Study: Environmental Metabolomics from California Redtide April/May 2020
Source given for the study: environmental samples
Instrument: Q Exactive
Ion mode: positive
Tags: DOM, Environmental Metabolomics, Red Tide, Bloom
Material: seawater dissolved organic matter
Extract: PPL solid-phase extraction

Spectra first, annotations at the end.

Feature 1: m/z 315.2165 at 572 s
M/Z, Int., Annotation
95.0860, 53, C7H11+
107.0858, 50, C8H11+
109.1015, 91, C8H13+
111.1171, 39, C8H15+
115.0756, 36, C6H11O2+
121.1013, 51, 
125.0962, 39, C8H13O+
143.1067, 46, C8H15O2+
151.1481, 84, C11H19+
171.1014, 42, C9H15O3+
191.1793, 77, C14H23+
209.1899, 100, C14H25O+
219.1742, 63, C15H23O+ (loss of C2H8O4)
237.1848, 74, C15H25O2+ (loss of C2H6O3)
Feature 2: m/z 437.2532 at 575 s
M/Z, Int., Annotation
81.0705, 4, 
83.0497, 4, 
109.0652, 7, C7H9O+
121.1014, 4, 
123.0806, 4, 
125.0599, 19, C7H9O2+
145.1011, 3, 
163.1117, 32, C11H15O+
169.0862, 3, 
175.0754, 4, C11H11O2+
181.1223, 100, C11H17O2+
217.0863, 3, 
217.1219, 4, 
387.2169, 6, C23H31O5+ (loss of CH6O2)
Feature 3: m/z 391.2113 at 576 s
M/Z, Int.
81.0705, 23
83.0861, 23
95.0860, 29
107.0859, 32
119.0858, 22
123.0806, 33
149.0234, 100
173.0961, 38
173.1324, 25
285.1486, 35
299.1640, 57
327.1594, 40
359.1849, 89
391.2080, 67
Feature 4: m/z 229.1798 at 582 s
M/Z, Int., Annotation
81.0705, 17, C6H9+
85.0654, 6, C5H9O+
95.0860, 48, C7H11+
97.1016, 6, C7H13+
105.0702, 8, C8H9+
109.1015, 34, C8H13+
111.1171, 9, C8H15+
119.0857, 13, C9H11+
121.1014, 23, 
151.1481, 100, C11H19+ (loss of C2H6O3)
161.1324, 34, C12H17+ (loss of CH8O3)
169.1587, 8, C11H21O+ (loss of C2H4O2)
179.1430, 7, C12H19O+ (loss of CH6O2)
215.1641, 8, C12H23O3+ (loss of CH2)
Feature 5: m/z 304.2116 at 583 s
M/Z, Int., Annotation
83.0497, 14, C5H7O+
115.0756, 86, C6H11O2+
121.1013, 9, 
133.1012, 17, 
143.0702, 18, C7H11O3+
149.1324, 13, C11H17+
159.1167, 33, C12H15+
177.1273, 43, C12H17O+
195.1379, 54, C12H19O2+
197.1171, 30, 
205.1222, 17, C13H17O2+ (loss of C2H13NO3)
237.1483, 100, C14H21O3+ (loss of CH9NO2)
241.1431, 10, C13H21O4+ (loss of C2H9NO)
255.1588, 98, C14H23O4+ (loss of CH7NO)

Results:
1 (315.2165): Likely formula C17H30O5 ([M+H]+, ion C17H31O5+).
2 (437.2532): Likely formula C24H36O7 ([M+H]+, ion C24H37O7+).
3 (391.2113): Unknown.
4 (229.1798): Likely formula C13H24O3 ([M+H]+, ion C13H25O3+). Class: Fatty Acyls.
5 (304.2116): The ion is C15H30NO5+.
